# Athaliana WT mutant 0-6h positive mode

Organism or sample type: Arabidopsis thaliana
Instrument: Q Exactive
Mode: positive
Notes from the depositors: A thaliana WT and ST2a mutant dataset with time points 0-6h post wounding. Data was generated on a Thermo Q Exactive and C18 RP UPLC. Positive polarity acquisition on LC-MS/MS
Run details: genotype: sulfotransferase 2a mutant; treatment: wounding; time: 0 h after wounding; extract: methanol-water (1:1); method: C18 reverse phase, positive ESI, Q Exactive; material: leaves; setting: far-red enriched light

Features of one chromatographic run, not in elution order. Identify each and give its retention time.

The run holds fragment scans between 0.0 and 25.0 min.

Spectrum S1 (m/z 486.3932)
55.0549 : 5 C4H7+; 57.0706 : 18 C4H9+; 67.0549 : 4; 69.0705 : 5 C5H9+; 71.0862 : 9 C5H11+; 81.0703 : 11 C6H9+; 85.1017 : 4 C6H13+; 91.0547 : 5 C7H7+
93.0704 : 4; 95.0859 : 10 C7H11+; 105.0701 : 4 C8H9+; 107.0858 : 10 C8H11+; 109.1015 : 5 C8H13+; 117.0698 : 4 C9H9+; 119.0857 : 8 C9H11+; 121.1015 : 5 C9H13+
131.0855 : 4; 135.0806 : 7 C9H11O+; 137.0960 : 16 C9H13O+; 149.0960 : 14 C10H13O+; 163.1116 : 16 C11H15O+; 165.0909 : 100 C10H13O2+; 175.1115 : 4 C12H15O+; 177.0909 : 11 C11H13O2+
191.1064 : 8 C12H15O2+; 205.1221 : 10 C13H17O2+; 219.1377 : 4; 429.3722 : 22 C29H49O2+
Assignment: The ion is C31H52NO3+. Class: Prenol lipids. Observed at 1232 s.

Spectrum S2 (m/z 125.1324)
55.0549 : 25 C4H7+; 56.0501 : 3; 57.0706 : 7 C4H9+; 69.0453 : 3; 69.0705 : 100 C5H9+; 71.1012 : 4; 83.0609 : 5; 83.0860 : 19 C6H11+
84.0449 : 5; 84.0561 : 3; 84.0812 : 5; 97.0288 : 10; 97.0763 : 8; 107.0605 : 5; 114.1437 : 3
Assignment: The ion is C9H17+. Observed at 829 s.

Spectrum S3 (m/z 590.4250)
57.0705 : 29 C4H9+; 67.0548 : 10 C5H7+; 71.0861 : 48 C5H11+; 79.0547 : 6 C6H7+; 81.0704 : 10 C6H9+; 85.1017 : 28 C6H13+; 87.0446 : 14 C4H7O2+; 89.0601 : 100
91.0547 : 33 C7H7+; 93.0703 : 18 C7H9+; 95.0496 : 13 C6H7O+; 95.0858 : 6 C7H11+; 105.0703 : 9 C8H9+; 107.0493 : 6 C7H7O+; 107.0859 : 6 C8H11+; 117.0701 : 7 C9H9+
119.0494 : 6 C8H7O+; 119.0856 : 13 C9H11+; 121.0648 : 39 C8H9O+; 131.0855 : 7 C10H11+; 133.0859 : 58; 147.0803 : 9 C10H11O+; 149.0959 : 7 C10H13O+; 163.1116 : 6 C11H15O+
165.0909 : 23 C10H13O2+; 177.1120 : 9; 247.2055 : 37 C17H27O+; 291.2317 : 37 C19H31O2+
Assignment: The ion is C31H60NO9+. Class: Phenol ethers. Observed at 946 s.

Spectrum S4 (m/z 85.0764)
51.9397 : 2; 55.9593 : 2; 56.0501 : 4 C3H6N+; 58.0658 : 10 C3H8N+; 68.0501 : 15 C4H6N+; 82.8796 : 2; 85.0765 : 100 C4H9N2+ precursor
Assignment: The ion is C4H9N2+. Observed at 956 s.
Structure candidates for C4H8N2 [M+H]+, most likely first: 4-aminobutanenitrile, N#CCCCN, p=0.11 | 2-methylpropane-1,3-diimine, CC(C=N)C=N, p=0.04 | none of these, p=0.85

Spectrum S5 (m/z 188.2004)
55.0549 : 8 C4H7+; 56.9655 : 16; 57.0705 : 51 C4H9+; 58.0658 : 100 C3H8N+; 64.9555 : 5; 65.0063 : 8; 67.0549 : 9 C5H7+; 71.0861 : 42 C5H11+
76.0763 : 90 C3H10NO+; 78.9976 : 4; 79.0548 : 25; 79.8812 : 5; 81.0705 : 6 C6H9+; 82.0656 : 11; 84.9602 : 40; 88.0221 : 7
91.0547 : 9; 97.0079 : 7; 102.9708 : 5; 107.0860 : 7; 124.0150 : 29; 124.1122 : 22; 140.0298 : 6; 142.0256 : 6
147.0308 : 12; 147.0666 : 6; 161.0822 : 5; 188.2008 : 66 C11H26NO+ precursor
Assignment: Ion C11H26NO+, likely [M+H]+ of C11H25NO; structure open. Observed at 527 s.
Structure candidates for C11H25NO [M+H]+, most likely first: CCCCC(CC)COCCCN, p=0.30 | 3-(octan-3-ylamino)propan-1-ol, CCCCCC(CC)NCCCO, p=0.07 | CCCCCC(CC)NCC(C)O (in silico), p=0.06 | none of these, p=0.57

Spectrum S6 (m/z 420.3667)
57.0706 : 11 C4H9+; 64.9646 : 3; 67.0549 : 5 C5H7+; 71.0861 : 5 C5H11+; 85.1017 : 5 C6H13+; 89.0602 : 100; 91.0547 : 11 C7H7+; 93.0701 : 7 C7H9+
95.0858 : 6 C7H11+; 105.0701 : 11 C8H9+; 107.0705 : 10 C4H11O3+; 119.0857 : 4 C9H11+; 128.0622 : 3; 131.0854 : 4; 133.0860 : 57; 142.0775 : 4
143.0857 : 5 C11H11+; 145.1012 : 6 C11H13+; 149.0232 : 5; 151.0964 : 13 C6H15O4+; 155.8689 : 3; 157.1012 : 5 C12H13+; 171.1380 : 3; 177.1120 : 7
195.1226 : 72 C8H19O5+; 217.1584 : 7 C15H21O+; 283.0221 : 3; 285.3056 : 4
Assignment: The ion is C23H50NO5+. This ion alone may not settle the call. Observed at 1030 s.

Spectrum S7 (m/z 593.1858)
65.0392 : 7 C5H5+; 91.0547 : 58 C7H7+; 97.0602 : 6; 100.0739 : 5; 119.0493 : 56 C8H7O+; 124.0374 : 4; 127.0389 : 5 C6H7O3+; 147.0441 : 37 C9H7O2+
149.0233 : 6 C8H5O3+; 164.0470 : 5; 175.0388 : 35 C10H7O3+; 178.1220 : 4; 207.0650 : 100 C11H11O4+; 208.0682 : 6; 217.7819 : 11; 217.7895 : 12
325.2032 : 5; 340.3890 : 5; 349.1813 : 5 C23H25O3+; 381.9225 : 5; 419.8278 : 5; 443.1539 : 5; 539.9819 : 5; 579.6763 : 5
582.3743 : 5
Assignment: The ion is C28H33O14+. Class: Cinnamic acids and derivatives. Observed at 472 s.

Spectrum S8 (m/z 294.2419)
53.0392 : 39 C4H5+; 55.0549 : 35 C4H7+; 57.0705 : 10 C4H9+; 67.0549 : 61 C5H7+; 69.0705 : 34 C5H9+; 79.0548 : 49 C6H7+; 81.0340 : 100 C5H5O+; 81.0704 : 54 C6H9+
83.0497 : 11 C5H7O+; 83.0860 : 12 C6H11+; 91.0546 : 29 C7H7+; 93.0702 : 32 C7H9+; 95.0496 : 37 C6H7O+; 95.0859 : 15 C7H11+; 105.0702 : 24 C8H9+; 107.0858 : 27 C8H11+
109.1014 : 15 C8H13+; 119.0857 : 12 C9H11+; 124.1123 : 10 C8H14N+; 125.0961 : 10 C8H13O+; 133.1013 : 12 C10H13+; 135.0803 : 12 C9H11O+; 147.1163 : 14 C11H15+; 151.1116 : 39 C10H15O+
161.1324 : 12 C12H17+; 170.1174 : 39 C9H16NO2+; 241.1949 : 10 C18H25+; 277.2160 : 39 C18H29O2+
Assignment: The ion is C18H32NO2+. Observed at 836 s.

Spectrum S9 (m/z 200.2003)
55.0549 : 3 C4H7+; 55.9350 : 10; 57.0705 : 13 C4H9+; 69.0704 : 2 C5H9+; 71.0498 : 2 C4H7O+; 71.0861 : 3 C5H11+; 71.9298 : 1; 72.9377 : 5
74.0606 : 5 C3H8NO+; 74.0970 : 1 C4H12N+; 76.9285 : 1; 76.9334 : 3; 83.0860 : 2 C6H11+; 88.0762 : 14 C4H10NO+; 90.9480 : 2; 100.0760 : 1 C5H10NO+
102.0917 : 7 C5H12NO+; 116.1073 : 2 C6H14NO+; 117.9596 : 4; 128.9508 : 6; 135.9452 : 2; 135.9700 : 2; 146.9612 : 4; 153.9558 : 1
158.9612 : 2; 158.9860 : 1; 169.9771 : 1; 200.2007 : 100 C12H26NO+ precursor
Assignment: Ion C12H26NO+, likely [M+H]+ of C12H25NO; structure open. Observed at 846 s.
Structure candidates for C12H25NO [M+H]+, most likely first: Dodecanamide, CCCCCCCCCCCC(N)=O, p=0.46 | none of these, p=0.54

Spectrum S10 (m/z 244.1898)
55.0549 : 38 C4H7+; 56.9654 : 16; 57.0706 : 9 C4H9+; 67.0548 : 11 C5H7+; 69.0705 : 24 C5H9+; 79.0548 : 19 C6H7+; 81.0705 : 31 C6H9+; 83.0861 : 33 C6H11+
84.9602 : 81; 93.0703 : 16 C7H9+; 95.0859 : 19 C7H11+; 96.0811 : 8 C6H10N+; 97.0652 : 13 C6H9O+; 97.1016 : 16 C7H13+; 101.9503 : 9; 102.9706 : 9
107.0859 : 11 C8H11+; 116.0020 : 7; 121.1014 : 16 C9H13+; 143.9967 : 10; 162.0073 : 34; 163.1480 : 27 C12H19+; 173.1329 : 9 C13H17+; 180.1745 : 40 C12H22N+
181.1586 : 11 C12H21O+; 185.0234 : 10; 198.1850 : 19 C12H24NO+; 226.1799 : 100 C13H24NO2+
Assignment: Ion C13H26NO3+, likely [M+H]+ of C13H25NO3; structure open. Observed at 592 s.
Structure candidates for C13H25NO3 [M+H]+, most likely first: 13-amino-13-oxotridecanoic acid, NC(=O)CCCCCCCCCCCC(=O)O (in silico), p=0.19 | N-Undecanoylglycine, CCCCCCCCCCC(=O)NCC(=O)O, p=0.03 | 7-(hexylamino)-7-oxoheptanoic acid, CCCCCCNC(=O)CCCCCC(=O)O, p=0.03 | none of these, p=0.75

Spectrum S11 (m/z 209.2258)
55.0549 : 85 C4H7+; 56.9654 : 12; 57.0705 : 31 C4H9+; 59.9308 : 10; 67.0549 : 7 C5H7+; 69.0704 : 100 C5H9+; 71.0861 : 9 C5H11+; 81.0703 : 8 C6H9+
83.0860 : 64 C6H11+; 84.9602 : 96; 85.9636 : 14; 95.0859 : 10 C7H11+; 97.1016 : 44 C7H13+; 102.9706 : 13; 109.0649 : 6; 111.1171 : 21 C8H15+
117.9597 : 57; 118.9675 : 25; 121.9937 : 16; 126.9721 : 6; 135.9699 : 7; 143.9968 : 12; 144.9825 : 9; 145.0002 : 6
145.0093 : 7; 158.9862 : 6; 163.0198 : 8; 179.0856 : 7
Assignment: The ion is C15H29+. Observed at 842 s.

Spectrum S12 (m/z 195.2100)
53.0028 : 6; 55.0549 : 76 C4H7+; 57.0705 : 32 C4H9+; 67.0548 : 8 C5H7+; 68.9433 : 7; 69.0705 : 100 C5H9+; 71.0861 : 8 C5H11+; 71.9408 : 20
79.0547 : 4; 81.0703 : 7 C6H9+; 83.0860 : 53 C6H11+; 84.9602 : 8; 89.0602 : 6; 91.0546 : 5; 93.0703 : 6; 95.0496 : 6
97.1016 : 38 C7H13+; 107.0858 : 5; 110.0716 : 5; 111.1171 : 15 C8H15+; 112.9671 : 14; 121.1010 : 5; 135.1168 : 7; 137.0117 : 4
138.0661 : 6; 161.1935 : 4; 165.0698 : 11; 180.0932 : 4
Assignment: The ion is C14H27+. Observed at 833 s.
Structure candidates for C14H28O [M+H-H2O]+, most likely first: Tetradecanal, CCCCCCCCCCCCCC=O, p=0.30 | tetradec-4-en-2-ol, CCCCCCCCCC=CCC(C)O, p=0.17 | tetradec-5-en-4-ol, CCCCCCCCC=CC(O)CCC, p=0.05 | none of these, p=0.48

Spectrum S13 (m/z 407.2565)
55.0549 : 44 C4H7+; 67.0548 : 35 C5H7+; 79.0548 : 46 C6H7+; 81.0704 : 38 C6H9+; 83.0861 : 36 C6H11+; 91.0546 : 84 C7H7+; 93.0703 : 44 C7H9+; 95.0496 : 100 C6H7O+
95.0860 : 34 C7H11+; 97.0652 : 49 C6H9O+; 105.0702 : 83 C8H9+; 107.0858 : 45 C8H11+; 117.0702 : 33 C9H9+; 119.0856 : 40 C9H11+; 128.0621 : 34 C10H8+•; 129.0699 : 45 C10H9+
131.0855 : 36 C10H11+; 142.0777 : 38 C11H10+•; 143.0855 : 48 C11H11+; 145.1012 : 42 C11H13+; 155.0854 : 34 C12H11+; 156.0932 : 27 C12H12+•; 157.1012 : 45 C12H13+; 165.0696 : 26 C13H9+
169.1011 : 31 C13H13+; 171.1168 : 34 C13H15+; 179.0852 : 30 C14H11+; 298.1923 : 42 C20H26O2+•
Assignment: Ion C27H35O3+; neutral C27H34O3, RDBE 11; structure open. Observed at 855 s.

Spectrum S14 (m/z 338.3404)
55.0549 : 100 C4H7+; 57.0705 : 77 C4H9+; 67.0548 : 39 C5H7+; 69.0704 : 100 C5H9+; 71.0861 : 37 C5H11+; 79.0548 : 17 C6H7+; 81.0704 : 51 C6H9+; 83.0860 : 66 C6H11+
85.1017 : 19 C6H13+; 86.0606 : 14 C4H8NO+; 93.0702 : 23 C7H9+; 95.0858 : 35 C7H11+; 97.0652 : 24 C6H9O+; 97.1016 : 49 C7H13+; 100.0760 : 21 C5H10NO+; 107.0857 : 18 C8H11+
109.1013 : 23 C8H13+; 111.0807 : 24 C7H11O+; 111.1170 : 19 C8H15+; 114.0917 : 28 C6H12NO+; 121.1013 : 24 C9H13+; 123.1170 : 13 C9H15+; 128.1072 : 13 C7H14NO+; 135.1168 : 30 C10H15+
149.1323 : 18 C11H17+; 303.3044 : 22 C22H39+; 321.3146 : 14; 338.3407 : 29 C22H44NO+ precursor
Assignment: Ion C22H44NO+, likely [M+H]+ of C22H43NO; structure open. Class: Fatty Acyls. Observed at 1012 s.

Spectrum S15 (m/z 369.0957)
91.0547 : 12 C7H7+; 119.0493 : 12 C8H7O+; 163.0542 : 8 C13H7+; 164.0618 : 10 C13H8+•; 165.0698 : 21 C13H9+; 175.0388 : 12 C10H7O3+; 181.0647 : 13 C13H9O+; 192.0568 : 18 C14H8O+•
207.0649 : 23 C11H11O4+; 209.0593 : 9 C14H9O2+; 220.0517 : 34 C15H8O2+•; 221.0594 : 25 C15H9O2+; 223.0386 : 11; 237.0542 : 20 C15H9O3+; 248.0464 : 39; 249.0542 : 18 C16H9O3+
251.0335 : 16; 263.0700 : 13 C17H11O3+; 265.0492 : 25 C16H9O4+; 266.0570 : 16 C16H10O4+•; 294.0518 : 10 C17H10O5+•; 309.0752 : 48 C18H13O5+; 311.0547 : 8 C17H11O6+; 326.0780 : 9 C18H14O6+•
337.0701 : 27 C19H13O6+; 341.1013 : 13; 359.1116 : 12; 369.0963 : 100 C20H17O7+ precursor
Assignment: Best ion formula, uncertain: C20H17O7+. Observed at 454 s.

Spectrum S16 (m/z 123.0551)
54.0345 : 20 C3H4N+; 55.0297 : 8 C2H3N2+; 55.0378 : 6; 56.0502 : 4 C3H6N+; 67.0297 : 5 C3H3N2+; 68.0501 : 8 C4H6N+; 69.0453 : 4; 69.0536 : 3
79.0547 : 5; 80.0500 : 10 C5H6N+; 81.0453 : 40 C4H5N2+; 81.0578 : 5; 82.0531 : 100; 83.0564 : 5; 94.0655 : 3; 95.0608 : 15 C5H7N2+
96.0448 : 4; 96.0560 : 14; 96.0642 : 11; 96.0812 : 5; 106.0655 : 4; 108.0558 : 5; 108.0685 : 6; 114.0665 : 3
123.0555 : 25 C6H7N2O+ precursor
Assignment: Ion C6H7N2O+, likely [M+H]+ of C6H6N2O; structure open. Observed at 1181 s.

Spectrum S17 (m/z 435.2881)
79.0547 : 15 C6H7+; 81.0704 : 15 C6H9+; 91.0546 : 29 C7H7+; 93.0702 : 22 C7H9+; 95.0859 : 11 C7H11+; 105.0701 : 33 C8H9+; 107.0859 : 10 C8H11+; 109.0650 : 100 C7H9O+
117.0700 : 10 C9H9+; 119.0858 : 18 C9H11+; 123.0804 : 14 C8H11O+; 128.0621 : 13 C10H8+•; 129.0699 : 14 C10H9+; 131.0855 : 13 C10H11+; 133.1012 : 13 C10H13+; 135.0804 : 12 C9H11O+
142.0777 : 16 C11H10+•; 143.0855 : 17 C11H11+; 145.1011 : 14 C11H13+; 147.0803 : 11 C10H11O+; 151.0753 : 17 C9H11O2+; 155.0854 : 12 C12H11+; 157.1010 : 19 C12H13+; 165.0908 : 10 C10H13O2+
169.1009 : 14 C13H13+; 183.1165 : 10 C14H15+; 189.1272 : 12 C13H17O+; 197.1322 : 10 C15H17+
Assignment: Best ion formula, uncertain: C29H39O3+. Observed at 937 s.

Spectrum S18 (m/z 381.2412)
55.0548 : 65 C4H7+; 67.0547 : 50 C5H7+; 79.0547 : 48 C6H7+; 81.0704 : 40 C6H9+; 83.0860 : 51 C6H11+; 91.0546 : 84 C7H7+; 93.0702 : 30 C7H9+; 95.0495 : 100 C6H7O+
95.0859 : 42 C7H11+; 97.0652 : 46 C6H9O+; 105.0702 : 81 C8H9+; 107.0857 : 44 C8H11+; 117.0701 : 29 C9H9+; 119.0856 : 44 C9H11+; 129.0698 : 35 C10H9+; 131.0855 : 49 C10H11+
141.0697 : 32 C11H9+; 142.0777 : 36 C11H10+•; 143.0854 : 43 C11H11+; 145.1008 : 50 C11H13+; 155.0853 : 31 C12H11+; 157.1012 : 54 C12H13+; 159.0803 : 29 C11H11O+; 165.0697 : 30 C13H9+
179.0854 : 36 C14H11+; 298.1926 : 32 C20H26O2+•; 337.1847 : 33; 381.2414 : 44 C25H33O3+ precursor
Assignment: Best ion formula, uncertain: C25H33O3+. Observed at 830 s.
